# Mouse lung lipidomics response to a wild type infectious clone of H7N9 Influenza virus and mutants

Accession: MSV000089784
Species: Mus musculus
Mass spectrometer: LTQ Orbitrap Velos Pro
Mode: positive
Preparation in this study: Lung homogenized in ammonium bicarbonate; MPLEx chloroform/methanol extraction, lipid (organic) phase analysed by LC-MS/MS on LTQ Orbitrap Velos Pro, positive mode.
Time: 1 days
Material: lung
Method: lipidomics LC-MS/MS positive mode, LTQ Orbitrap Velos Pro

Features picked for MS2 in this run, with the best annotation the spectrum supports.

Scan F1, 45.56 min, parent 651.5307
m/z 91.054 (100.0) "C7H7+"
m/z 93.070 (56.1) "C7H9+"
m/z 95.085 (94.7) "C7H11+"
m/z 97.101 (20.5) "C7H13+"
m/z 105.069 (66.4) "C8H9+"
m/z 107.085 (26.8) "C8H11+"
m/z 109.101 (46.0) "C8H13+"
m/z 111.117 (11.1) "C8H15+"
m/z 117.069 (67.5) "C9H9+"
m/z 119.085 (54.5) "C9H11+"
m/z 121.101 (18.5) "C9H13+"
m/z 123.116 (18.6) "C9H15+"
m/z 128.062 (10.4) "C10H8+•"
m/z 129.069 (28.8) "C10H9+"
m/z 131.085 (71.6) "C10H11+"
m/z 133.101 (28.6) "C10H13+"
m/z 143.085 (27.2) "C11H11+"
m/z 145.101 (40.6) "C11H13+"
m/z 147.116 (10.8) "C11H15+"
m/z 157.100 (12.1) "C12H13+"
m/z 159.116 (22.7) "C12H15+"
m/z 171.116 (13.0) "C13H15+"
Interpretation: Likely formula C43H72O5 ([M+H-H2O]+, ion C43H71O4+). Class: Glycerolipids. Estimated probability 0.95.

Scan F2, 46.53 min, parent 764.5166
m/z 91.054 (10.6) "C7H7+"
m/z 93.070 (9.5) "C7H9+"
m/z 95.085 (19.3) "C7H11+"
m/z 105.069 (11.0) "C8H9+"
m/z 107.085 (9.2) "C8H11+"
m/z 109.101 (11.2) "C8H13+"
m/z 119.085 (16.8) "C9H11+"
m/z 121.101 (11.8) "C9H13+"
m/z 123.116 (7.6) "C9H15+"
m/z 131.085 (6.4) "C10H11+"
m/z 133.101 (15.2) "C10H13+"
m/z 135.116 (6.5) "C10H15+"
m/z 147.116 (7.7) "C11H15+"
m/z 161.132 (7.4) "C12H17+"
m/z 175.147 (5.6) "C13H19+"
m/z 184.072 (100.0) "C5H15NO4P+"
m/z 203.178 (17.6) "C15H23+"
m/z 263.236 (9.3) "C18H31O+"
m/z 330.278 (8.9) "C22H36NO+"
m/z 337.272 (73.4) "C21H37O3+"
m/z 391.282 (5.6) "C24H39O4+"
m/z 623.500 (73.3) "C41H67O4+"
Interpretation: The ion is C43H75NO8P+. Class: Glycerophospholipids. Estimated probability 1.00.

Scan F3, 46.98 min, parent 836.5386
m/z 91.054 (10.5) "C7H7+"
m/z 93.070 (8.3) "C7H9+"
m/z 95.085 (17.2) "C7H11+"
m/z 97.101 (6.1) "C7H13+"
m/z 105.070 (8.1) "C8H9+"
m/z 109.101 (9.4) "C8H13+"
m/z 117.070 (7.3) "C9H9+"
m/z 119.085 (7.8) "C9H11+"
m/z 120.966 (5.8)
m/z 121.101 (5.0) "C9H13+"
m/z 123.116 (5.3) "C9H15+"
m/z 131.085 (11.6) "C10H11+"
m/z 133.101 (6.7) "C10H13+"
m/z 145.101 (7.7) "C11H13+"
m/z 184.072 (57.9) "C5H15NO4P+"
m/z 185.076 (5.8)
m/z 207.997 (23.7)
m/z 267.267 (5.1) "C18H35O+"
m/z 341.303 (20.1) "C21H41O3+"
m/z 385.272 (5.7) "C25H37O3+"
m/z 651.532 (100.0)
m/z 652.598 (6.6) "C44H78NO2+"
Interpretation: [M+H]+ of PS 40:6, C46H78NO10P. Estimated probability 0.99.

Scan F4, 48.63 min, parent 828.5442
m/z 95.085 (1.1)
m/z 146.981 (40.0) "C2H5NaO4P+"
m/z 184.072 (5.9)
m/z 305.979 (5.5)
m/z 441.235 (2.3)
m/z 513.235 (4.1) "C27H39NaO6P+"
m/z 623.501 (18.7)
m/z 645.482 (100.0)
m/z 769.474 (12.9) "C43H71NaO8P+ loss of C3H9N"
m/z 828.547 (2.4) "precursor"
Interpretation: Likely formula C46H80NO8P ([M+Na]+, ion C46H80NNaO8P+). Class: Glycerophospholipids. Estimated probability 0.98.

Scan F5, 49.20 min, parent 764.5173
m/z 91.054 (8.5) "C7H7+"
m/z 93.069 (7.4) "C7H9+"
m/z 95.085 (13.3) "C7H11+"
m/z 105.069 (6.7) "C8H9+"
m/z 107.085 (3.4)
m/z 109.101 (8.7) "C8H13+"
m/z 117.069 (5.5) "C9H9+"
m/z 119.085 (6.1) "C9H11+"
m/z 121.101 (3.2)
m/z 123.116 (3.8)
m/z 131.085 (8.8) "C10H11+"
m/z 133.100 (5.4) "C10H13+"
m/z 143.084 (3.3)
m/z 145.100 (5.5) "C11H13+"
m/z 159.116 (4.2) "C12H15+"
m/z 184.072 (22.9) "C5H15NO4P+"
m/z 201.162 (3.2)
m/z 239.235 (6.8) "C16H31O+"
m/z 313.272 (9.9) "C19H37O3+"
m/z 354.277 (5.0)
m/z 385.271 (4.5)
m/z 623.500 (100.0) "C41H67O4+"
Interpretation: The ion is C43H75NO8P+. Class: Glycerophospholipids. Estimated probability 1.00.

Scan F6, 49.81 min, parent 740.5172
m/z 91.054 (7.8) "C7H7+"
m/z 93.070 (5.3) "C7H9+"
m/z 95.085 (13.6) "C7H11+"
m/z 105.069 (8.0) "C8H9+"
m/z 107.085 (4.4) "C8H11+"
m/z 109.101 (9.6) "C8H13+"
m/z 117.069 (4.4) "C9H9+"
m/z 119.085 (12.4) "C9H11+"
m/z 121.101 (5.4) "C9H13+"
m/z 123.116 (4.8) "C9H15+"
m/z 131.085 (4.8) "C10H11+"
m/z 133.101 (9.2) "C10H13+"
m/z 147.116 (4.2) "C11H15+"
m/z 184.072 (20.1) "C5H15NO4P+"
m/z 203.178 (16.1) "C15H23+"
m/z 239.236 (8.8) "C16H31O+"
m/z 269.225 (4.6) "C20H29+"
m/z 313.272 (100.0) "C19H37O3+"
m/z 330.277 (9.3) "C22H36NO+"
m/z 361.272 (4.2) "C23H37O3+"
m/z 367.283 (6.5) "C22H39O4+"
m/z 599.500 (95.4) "C39H67O4+"
Interpretation: The ion is C41H75NO8P+. Class: Glycerophospholipids. Estimated probability 1.00.

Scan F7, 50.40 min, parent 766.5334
m/z 91.054 (24.4) "C7H7+"
m/z 93.070 (18.8) "C7H9+"
m/z 95.085 (35.5) "C7H11+"
m/z 97.101 (10.6) "C7H13+"
m/z 105.069 (17.1) "C8H9+"
m/z 107.085 (12.3) "C8H11+"
m/z 109.101 (20.6) "C8H13+"
m/z 117.069 (11.6) "C9H9+"
m/z 119.085 (21.4) "C9H11+"
m/z 121.101 (16.1) "C9H13+"
m/z 123.116 (8.3) "C9H15+"
m/z 131.085 (14.8) "C10H11+"
m/z 133.101 (14.0) "C10H13+"
m/z 135.116 (11.9) "C10H15+"
m/z 145.101 (9.5) "C11H13+"
m/z 147.116 (7.2) "C11H15+"
m/z 149.132 (5.6) "C11H17+"
m/z 159.116 (5.8) "C12H15+"
m/z 184.072 (100.0) "C5H15NO4P+"
m/z 203.178 (6.6) "C15H23+"
m/z 339.288 (28.7) "C21H39O3+"
m/z 625.515 (16.2) "C41H69O4+"
Interpretation: The ion is C43H77NO8P+. Class: Glycerophospholipids. Estimated probability 0.99.

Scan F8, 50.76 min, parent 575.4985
m/z 93.070 (9.3) "C7H9+"
m/z 95.085 (56.2) "C7H11+"
m/z 97.101 (13.5) "C7H13+"
m/z 107.085 (9.1) "C8H11+"
m/z 109.101 (37.1) "C8H13+"
m/z 111.116 (4.7) "C8H15+"
m/z 119.085 (5.0) "C9H11+"
m/z 121.101 (14.0) "C9H13+"
m/z 123.116 (27.4) "C9H15+"
m/z 133.100 (9.6) "C10H13+"
m/z 135.116 (10.3) "C10H15+"
m/z 137.132 (13.2) "C10H17+"
m/z 147.116 (6.8) "C11H15+"
m/z 149.132 (7.0) "C11H17+"
m/z 151.147 (5.7) "C11H19+"
m/z 161.132 (6.8) "C12H17+"
m/z 163.147 (5.6) "C12H19+"
m/z 175.147 (7.5) "C13H19+"
m/z 239.236 (13.4) "C16H31O+"
m/z 245.225 (4.7) "C18H29+"
m/z 263.236 (15.0) "C18H31O+"
m/z 575.500 (100.0) "precursor"
Interpretation: Likely formula C37H68O5 ([M+H-H2O]+, ion C37H67O4+). Class: Glycerolipids. Estimated probability 0.95.

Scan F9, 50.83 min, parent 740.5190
m/z 91.054 (10.3) "C7H7+"
m/z 93.069 (5.2) "C7H9+"
m/z 95.085 (15.8) "C7H11+"
m/z 105.069 (7.5) "C8H9+"
m/z 107.085 (3.9)
m/z 109.101 (10.2) "C8H13+"
m/z 117.069 (4.2) "C9H9+"
m/z 119.085 (12.1) "C9H11+"
m/z 121.101 (5.7) "C9H13+"
m/z 123.116 (5.7) "C9H15+"
m/z 131.085 (4.6) "C10H11+"
m/z 133.100 (10.4) "C10H13+"
m/z 147.116 (4.7) "C11H15+"
m/z 184.073 (8.6) "C5H15NO4P+"
m/z 203.178 (15.6) "C15H23+"
m/z 239.236 (9.9) "C16H31O+"
m/z 269.225 (5.2) "C20H29+"
m/z 313.272 (100.0) "C19H37O3+"
m/z 330.277 (8.9) "C22H36NO+"
m/z 361.272 (3.8)
m/z 367.283 (6.5) "C22H39O4+"
m/z 599.500 (96.7) "C39H67O4+"
Interpretation: The ion is C41H75NO8P+. Class: Glycerophospholipids. Estimated probability 1.00.

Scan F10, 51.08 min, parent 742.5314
m/z 95.085 (9.3) "C7H11+"
m/z 97.101 (3.1)
m/z 107.085 (2.1)
m/z 109.101 (6.7) "C8H13+"
m/z 121.101 (4.3) "C9H13+"
m/z 123.116 (4.5) "C9H15+"
m/z 135.116 (5.1) "C10H15+"
m/z 146.981 (13.9)
m/z 149.132 (2.6)
m/z 184.072 (11.9) "C5H15NO4P+"
m/z 263.236 (5.9) "C18H31O+"
m/z 265.251 (8.2) "C18H33O+"
m/z 306.278 (3.3)
m/z 313.273 (2.6)
m/z 314.275 (3.5)
m/z 315.279 (2.1)
m/z 337.272 (3.1)
m/z 339.288 (2.8)
m/z 537.484 (6.5) "C34H65O4+"
m/z 559.467 (8.0)
m/z 601.515 (100.0) "C39H69O4+"
m/z 683.458 (3.0)
Interpretation: The ion is C41H77NO8P+. Class: Glycerophospholipids. Estimated probability 1.00.

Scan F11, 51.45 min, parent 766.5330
m/z 91.054 (8.5) "C7H7+"
m/z 93.070 (7.0) "C7H9+"
m/z 95.085 (15.7) "C7H11+"
m/z 97.101 (6.1) "C7H13+"
m/z 105.070 (6.7) "C8H9+"
m/z 107.085 (5.9) "C8H11+"
m/z 109.101 (10.1) "C8H13+"
m/z 117.069 (5.4) "C9H9+"
m/z 119.085 (14.1) "C9H11+"
m/z 121.101 (11.7) "C9H13+"
m/z 131.085 (5.6) "C10H11+"
m/z 133.101 (9.2) "C10H13+"
m/z 135.116 (9.1) "C10H15+"
m/z 149.132 (4.7) "C11H17+"
m/z 184.072 (25.5) "C5H15NO4P+"
m/z 203.179 (14.7) "C15H23+"
m/z 264.268 (5.9) "C18H34N+"
m/z 265.251 (12.8) "C18H33O+"
m/z 330.277 (8.1) "C22H36NO+"
m/z 339.288 (88.4) "C21H39O3+"
m/z 393.299 (5.7) "C24H41O4+"
m/z 625.516 (100.0) "C41H69O4+"
Interpretation: The ion is C43H77NO8P+. Class: Glycerophospholipids. Estimated probability 1.00.

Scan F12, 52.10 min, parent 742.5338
m/z 93.069 (3.3)
m/z 95.085 (8.2) "C7H11+"
m/z 97.101 (2.7)
m/z 107.085 (3.1)
m/z 109.101 (6.5) "C8H13+"
m/z 121.101 (3.6)
m/z 123.116 (3.6)
m/z 135.116 (2.5)
m/z 137.132 (1.7)
m/z 146.981 (18.4)
m/z 163.147 (3.7)
m/z 184.072 (15.1) "C5H15NO4P+"
m/z 239.235 (3.7)
m/z 263.235 (2.4)
m/z 265.251 (3.7)
m/z 313.273 (3.5)
m/z 332.293 (2.5)
m/z 363.287 (1.7)
m/z 537.484 (8.4) "C34H65O4+"
m/z 559.466 (9.9)
m/z 601.515 (100.0) "C39H69O4+"
m/z 683.455 (2.3)
Interpretation: The ion is C41H77NO8P+. Class: Glycerophospholipids. Estimated probability 1.00.

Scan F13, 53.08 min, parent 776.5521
m/z 91.054 (6.8) "C7H7+"
m/z 93.070 (9.8) "C7H9+"
m/z 95.085 (11.3) "C7H11+"
m/z 97.101 (3.2)
m/z 105.069 (7.4) "C8H9+"
m/z 107.085 (7.4) "C8H11+"
m/z 109.101 (5.9) "C8H13+"
m/z 117.069 (3.4)
m/z 119.085 (7.8) "C9H11+"
m/z 121.101 (8.5) "C9H13+"
m/z 131.085 (6.3) "C10H11+"
m/z 133.101 (7.3) "C10H13+"
m/z 135.116 (6.2) "C10H15+"
m/z 145.100 (4.5) "C11H13+"
m/z 147.116 (4.5) "C11H15+"
m/z 184.072 (37.3) "C5H15NO4P+"
m/z 292.299 (14.3) "C20H38N+"
m/z 386.276 (4.1)
m/z 387.288 (100.0) "C25H39O3+"
m/z 388.260 (8.6) "C20H39NO4P+"
m/z 389.303 (42.3) "C25H41O3+"
m/z 390.275 (21.5) "C20H41NO4P+"
Interpretation: The ion is C45H79NO7P+. Class: Glycerophospholipids. Estimated probability 1.00.

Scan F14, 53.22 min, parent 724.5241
m/z 91.054 (11.5) "C7H7+"
m/z 93.070 (10.6) "C7H9+"
m/z 95.085 (12.8) "C7H11+"
m/z 105.069 (11.5) "C8H9+"
m/z 107.085 (8.6) "C8H11+"
m/z 109.101 (6.1) "C8H13+"
m/z 117.069 (7.5) "C9H9+"
m/z 119.085 (19.1) "C9H11+"
m/z 121.101 (10.4) "C9H13+"
m/z 129.054 (13.9) "C6H9O3+"
m/z 131.085 (8.4) "C10H11+"
m/z 133.100 (11.8) "C10H13+"
m/z 135.116 (5.3) "C10H15+"
m/z 147.116 (7.8) "C11H15+"
m/z 157.100 (8.0) "C12H13+"
m/z 161.132 (5.4) "C12H17+"
m/z 171.116 (6.5) "C13H15+"
m/z 203.178 (22.2) "C15H23+"
m/z 266.283 (30.6) "C18H36N+"
m/z 269.225 (9.7) "C20H29+"
m/z 361.272 (100.0) "C23H37O3+"
m/z 364.259 (43.8) "C18H39NO4P+"
Interpretation: The ion is C41H75NO7P+. Class: Glycerophospholipids. Estimated probability 1.00.

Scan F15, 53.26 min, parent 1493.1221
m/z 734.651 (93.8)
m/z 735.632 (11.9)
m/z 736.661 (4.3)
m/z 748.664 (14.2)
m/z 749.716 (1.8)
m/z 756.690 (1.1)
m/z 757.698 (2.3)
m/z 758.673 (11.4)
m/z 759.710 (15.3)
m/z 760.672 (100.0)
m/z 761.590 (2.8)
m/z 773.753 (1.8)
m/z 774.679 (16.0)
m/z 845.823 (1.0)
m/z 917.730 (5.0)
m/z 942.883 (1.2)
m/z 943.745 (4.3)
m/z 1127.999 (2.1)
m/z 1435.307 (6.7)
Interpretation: Unassigned.

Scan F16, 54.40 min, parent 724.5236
m/z 91.054 (24.5) "C7H7+"
m/z 93.070 (18.6) "C7H9+"
m/z 95.085 (25.5) "C7H11+"
m/z 97.065 (9.0) "C6H9O+"
m/z 105.069 (20.8) "C8H9+"
m/z 107.085 (17.6) "C8H11+"
m/z 109.101 (11.2) "C8H13+"
m/z 117.069 (11.4) "C9H9+"
m/z 119.085 (32.8) "C9H11+"
m/z 121.101 (20.9) "C9H13+"
m/z 129.054 (21.5) "C6H9O3+"
m/z 131.085 (15.1) "C10H11+"
m/z 133.101 (24.1) "C10H13+"
m/z 146.981 (31.6)
m/z 147.116 (11.9) "C11H15+"
m/z 157.100 (10.6) "C12H13+"
m/z 171.116 (9.3) "C13H15+"
m/z 203.178 (29.9) "C15H23+"
m/z 266.283 (67.7) "C18H36N+"
m/z 269.225 (13.6) "C20H29+"
m/z 361.272 (100.0) "C23H37O3+"
m/z 364.259 (56.3) "C18H39NO4P+"
Interpretation: The ion is C41H75NO7P+. Class: Glycerophospholipids. Estimated probability 1.00.

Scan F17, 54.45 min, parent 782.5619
m/z 95.085 (1.6)
m/z 104.107 (1.2)
m/z 109.101 (1.4)
m/z 124.999 (1.9)
m/z 146.981 (100.0) "C2H5NaO4P+"
m/z 184.072 (88.8)
m/z 239.236 (1.7)
m/z 265.251 (2.6)
m/z 441.235 (2.5)
m/z 467.251 (5.0) "C23H41NaO6P+"
m/z 504.342 (1.1)
m/z 577.516 (47.2)
m/z 599.498 (75.7) "C37H68NaO4+"
m/z 723.490 (21.7) "C39H73NaO8P+ loss of C3H9N"
m/z 782.563 (7.9) "precursor"
Interpretation: [M+Na]+ of PC 34:1, C42H82NO8P. Estimated probability 0.97.

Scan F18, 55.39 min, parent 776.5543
m/z 91.054 (9.0) "C7H7+"
m/z 93.070 (9.5) "C7H9+"
m/z 95.085 (6.2) "C7H11+"
m/z 105.069 (7.0) "C8H9+"
m/z 107.085 (5.5) "C8H11+"
m/z 109.101 (2.5)
m/z 117.069 (5.2) "C9H9+"
m/z 119.085 (7.6) "C9H11+"
m/z 121.101 (5.2) "C9H13+"
m/z 129.069 (2.7)
m/z 131.085 (7.5) "C10H11+"
m/z 133.101 (5.9) "C10H13+"
m/z 135.116 (2.9)
m/z 145.101 (6.2) "C11H13+"
m/z 147.116 (3.3)
m/z 159.116 (3.3)
m/z 161.132 (2.6)
m/z 171.116 (2.3)
m/z 184.072 (5.8) "C5H15NO4P+"
m/z 294.314 (20.4) "C20H40N+"
m/z 385.272 (100.0) "C25H37O3+"
m/z 392.291 (26.5) "C20H43NO4P+"
Interpretation: The ion is C45H79NO7P+. Class: Glycerophospholipids. Estimated probability 1.00.

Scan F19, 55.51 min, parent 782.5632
m/z 95.085 (1.2)
m/z 104.107 (1.2)
m/z 124.999 (2.8)
m/z 146.981 (42.4) "C2H5NaO4P+"
m/z 184.072 (100.0)
m/z 355.319 (1.3)
m/z 467.250 (1.9)
m/z 577.516 (19.3)
m/z 599.498 (31.1) "C37H68NaO4+"
m/z 641.549 (2.7)
m/z 723.490 (8.5) "C39H73NaO8P+ loss of C3H9N"
m/z 782.561 (2.7) "precursor"
Interpretation: The ion is C42H82NNaO8P+. Class: Glycerophospholipids. Estimated probability 0.97.

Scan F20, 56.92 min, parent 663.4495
m/z 383.138 (1.2) "C22H24O4P+"
m/z 439.201 (17.2) "C26H32O4P+"
m/z 495.263 (100.0) "C30H40O4P+"
m/z 551.326 (55.6) "C34H48O4P+"
m/z 607.388 (11.2) "C38H56O4P+ loss of C4H8"
Interpretation: C42H63O4P, seen as [M+H]+. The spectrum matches Tris(2,4-di-tert-butylphenyl)phosphate, CC(C)(C)c1ccc(OP(=O)(Oc2ccc(C(C)(C)C)cc2C(C)(C)C)Oc2ccc(C(C)(C)C)cc2C(C)(C)C)c(C(C)(C)C)c1 (MSI level 2). (Organic acids and derivatives > Organic phosphoric acids and derivatives)

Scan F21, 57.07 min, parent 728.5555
m/z 93.070 (2.7)
m/z 95.085 (11.5) "C7H11+"
m/z 97.101 (5.8) "C7H13+"
m/z 107.085 (3.1)
m/z 109.101 (8.6) "C8H13+"
m/z 111.116 (2.4)
m/z 121.101 (6.1) "C9H13+"
m/z 123.116 (4.9) "C9H15+"
m/z 135.116 (5.7) "C10H15+"
m/z 149.132 (3.4)
m/z 163.147 (2.1)
m/z 247.241 (2.1)
m/z 265.251 (3.0)
m/z 266.283 (6.3) "C18H36N+"
m/z 292.299 (9.8) "C20H38N+"
m/z 294.314 (8.9) "C20H40N+"
m/z 337.272 (70.3) "C21H37O3+"
m/z 339.288 (100.0) "C21H39O3+"
m/z 364.259 (9.3) "C18H39NO4P+"
m/z 365.303 (54.7) "C23H41O3+"
m/z 390.275 (15.8) "C20H41NO4P+"
m/z 392.290 (11.7) "C20H43NO4P+"
Interpretation: Likely formula C41H78NO7P ([M+H]+, ion C41H79NO7P+). Class: Glycerophospholipids. Estimated probability 1.00.

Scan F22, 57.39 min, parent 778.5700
m/z 91.054 (8.9) "C7H7+"
m/z 93.070 (11.3) "C7H9+"
m/z 95.085 (10.2) "C7H11+"
m/z 105.069 (7.8) "C8H9+"
m/z 107.085 (7.7) "C8H11+"
m/z 109.101 (5.6) "C8H13+"
m/z 117.069 (5.2) "C9H9+"
m/z 119.085 (10.8) "C9H11+"
m/z 121.101 (8.7) "C9H13+"
m/z 131.085 (6.1) "C10H11+"
m/z 133.101 (8.3) "C10H13+"
m/z 135.116 (4.7) "C10H15+"
m/z 145.100 (5.2) "C11H13+"
m/z 147.116 (4.8) "C11H15+"
m/z 159.116 (3.7)
m/z 184.072 (9.6) "C5H15NO4P+"
m/z 292.298 (4.1) "C20H38N+"
m/z 294.314 (22.2) "C20H40N+"
m/z 387.287 (100.0) "C25H39O3+"
m/z 389.303 (25.3) "C25H41O3+"
m/z 390.275 (5.8) "C20H41NO4P+"
m/z 392.290 (26.5) "C20H43NO4P+"
Interpretation: The ion is C45H81NO7P+. Class: Glycerophospholipids. Estimated probability 1.00.

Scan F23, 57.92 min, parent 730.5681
m/z 93.069 (1.5)
m/z 95.085 (3.6)
m/z 97.101 (3.8)
m/z 109.101 (3.0)
m/z 111.116 (2.6)
m/z 123.117 (1.6)
m/z 124.999 (2.4)
m/z 135.116 (1.5)
m/z 184.072 (100.0) "C5H15NO4P+"
m/z 266.283 (4.2) "C18H36N+"
m/z 294.314 (1.3)
m/z 306.277 (1.5)
m/z 337.271 (3.7)
m/z 338.276 (7.0)
m/z 339.288 (10.2) "C21H39O3+"
m/z 340.291 (11.5)
m/z 341.293 (5.3)
m/z 365.301 (3.0)
m/z 366.307 (4.7)
m/z 367.315 (4.8)
m/z 392.287 (1.5)
m/z 589.553 (7.6) "C39H73O3+"
Interpretation: The ion is C41H81NO7P+. Class: Glycerophospholipids. Estimated probability 0.91.

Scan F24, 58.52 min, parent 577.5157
m/z 93.070 (4.9) "C7H9+"
m/z 95.085 (51.3) "C7H11+"
m/z 97.101 (23.2) "C7H13+"
m/z 107.085 (5.4) "C8H11+"
m/z 109.101 (37.1) "C8H13+"
m/z 111.080 (2.0)
m/z 111.116 (10.6) "C8H15+"
m/z 121.101 (18.0) "C9H13+"
m/z 123.116 (18.5) "C9H15+"
m/z 125.132 (2.8) "C9H17+"
m/z 135.116 (19.1) "C10H15+"
m/z 137.132 (9.5) "C10H17+"
m/z 139.111 (2.2) "C9H15O+"
m/z 149.132 (9.7) "C11H17+"
m/z 151.147 (5.9) "C11H19+"
m/z 163.147 (3.6) "C12H19+"
m/z 165.163 (4.6) "C12H21+"
m/z 221.225 (2.8) "C16H29+"
m/z 239.236 (14.0) "C16H31O+"
m/z 247.241 (8.3) "C18H31+"
m/z 265.251 (19.8) "C18H33O+"
m/z 577.516 (100.0) "precursor"
Interpretation: The ion is C37H69O4+. Class: Glycerolipids. Estimated probability 1.00.

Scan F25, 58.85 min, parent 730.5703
m/z 95.085 (5.1) "C7H11+"
m/z 97.101 (5.6) "C7H13+"
m/z 107.085 (1.7)
m/z 109.101 (3.9)
m/z 111.116 (2.9)
m/z 121.101 (5.1) "C9H13+"
m/z 123.116 (2.2)
m/z 135.116 (4.9) "C10H15+"
m/z 137.132 (1.4)
m/z 149.132 (3.2)
m/z 163.147 (1.5)
m/z 184.072 (2.4)
m/z 247.240 (2.1)
m/z 265.250 (2.4)
m/z 266.283 (9.2) "C18H36N+"
m/z 293.282 (3.5)
m/z 294.314 (8.8) "C20H40N+"
m/z 339.288 (99.3) "C21H39O3+"
m/z 341.302 (1.7)
m/z 364.259 (15.7) "C18H39NO4P+"
m/z 367.319 (100.0) "C23H43O3+"
m/z 392.290 (15.5) "C20H43NO4P+"
Interpretation: The ion is C41H81NO7P+. Class: Glycerophospholipids. Estimated probability 0.99.
